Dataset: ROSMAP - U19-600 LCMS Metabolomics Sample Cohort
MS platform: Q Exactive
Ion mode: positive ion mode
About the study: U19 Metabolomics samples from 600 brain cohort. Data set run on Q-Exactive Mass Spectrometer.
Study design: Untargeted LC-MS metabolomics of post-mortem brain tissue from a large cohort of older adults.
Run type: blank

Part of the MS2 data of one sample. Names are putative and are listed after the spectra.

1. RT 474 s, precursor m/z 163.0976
> 25 %: m/z 54.0346 [C3H4N+],81.0453 [C4H5N2+ (loss of C4H6N2)],82.0531,122.0713 [C6H8N3+ (loss of C2H3N)],123.0791 [C6H9N3+•],136.0869 [C7H10N3+ (loss of HCN)],163.0976 [C8H11N4+ precursor]
5–25 %: m/z 80.0376 [C4H4N2+•],97.0764 [C5H9N2+ (loss of C3H2N2)],122.0671
2. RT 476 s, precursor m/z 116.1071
> 25 %: m/z 72.0813 [C4H10N+ (loss of C2H4O)],74.0970 [C4H12N+ (loss of C2H2O)],98.0968 [C6H12N+ (loss of H2O)],100.1124,116.1071 [C6H14NO+ precursor]
5–25 %: m/z 55.0550 [C4H7+ (loss of C2H7NO)],70.0657 [C4H8N+ (loss of C2H6O)],79.0548,81.0705 [C6H9+ (loss of H2O + NH3)],99.1002
3. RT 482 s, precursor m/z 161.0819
> 25 %: m/z 80.0374 [C4H4N2+•],81.0452 [C4H5N2+ (loss of C4H4N2)],82.0530,120.0557 [C6H6N3+ (loss of C2H3N)],121.0635 [C6H7N3+•],122.0713 [C6H8N3+ (loss of C2HN)],161.0819 [C8H9N4+ precursor]
5–25 %: m/z 54.0346 [C3H4N+],93.0451 [C5H5N2+ (loss of C3H4N2)],136.0869
4. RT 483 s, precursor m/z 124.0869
> 25 %: m/z 81.0452 [C4H5N2+ (loss of C2H5N)],124.0869 [C6H10N3+ precursor]
5–25 %: m/z 54.0346 [C3H4N+ (loss of C3H6N2)],82.0530,83.0608 [C4H7N2+ (loss of C2H3N)],84.0449
≤ 5 %: m/z 56.0502 [C3H6N+ (loss of C3H4N2)],68.0501 [C4H6N+ (loss of C2H4N2)],83.0567,107.0606 [C6H7N2+ (loss of NH3)]
5. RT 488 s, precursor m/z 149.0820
> 25 %: m/z 67.0297 [C3H3N2+ (loss of C4H6N2)]
5–25 %: m/z 107.0608 [C6H7N2+ (loss of CH2N2)],108.0685,109.0764 [C6H9N2+ (loss of CN2)],122.0716 [C6H8N3+ (loss of HCN)],149.0823 [C7H9N4+ precursor]
≤ 5 %: m/z 91.8888
6. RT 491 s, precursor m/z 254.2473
> 25 %: m/z 60.0451 [C2H6NO+],69.0705 [C5H9+],83.0861 [C6H11+],212.2370 [C14H30N+ (loss of C2H2O)],254.2474 [C16H32NO+ precursor]
5–25 %: m/z 55.0550 [C4H7+],57.0706 [C4H9+],97.1015 [C7H13+],111.1172 [C8H15+],125.1324 [C9H17+]
7. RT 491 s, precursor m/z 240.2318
> 25 %: m/z 60.0451 [C2H6NO+],69.0705 [C5H9+],198.2214 [C13H28N+ (loss of C2H2O)],240.2318 [C15H30NO+ precursor]
5–25 %: m/z 55.0549 [C4H7+],83.0860 [C6H11+],97.1015 [C7H13+],100.1123 [C6H14N+],111.1169 [C8H15+],199.2250
8. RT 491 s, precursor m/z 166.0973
> 25 %: m/z 83.0608 [C4H7N2+ (loss of C4H5NO)],124.0869 [C6H10N3+ (loss of C2H2O)],166.0973 [C8H12N3O+ precursor]
5–25 %: m/z 59.0611 [C2H7N2+],107.0606 [C6H7N2+ (loss of C2H5NO)],125.0710 [C6H9N2O+ (loss of C2H3N)],125.0821,125.0901,148.0867 [C8H10N3+ (loss of H2O)]

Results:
1 (163.0976): The ion is C8H11N4+.
2 (116.1071): The ion is C6H14NO+. Likely class: Organooxygen compounds.
3 (161.0819): The ion is C8H9N4+.
4 (124.0869): The ion is C6H10N3+.
5 (149.0820): The ion is C7H9N4+. (p = 1.00)
6 (254.2473): The ion is C16H32NO+. (p = 1.00)
7 (240.2318): The ion is C15H30NO+. (p = 1.00)
8 (166.0973): The ion is C8H12N3O+.
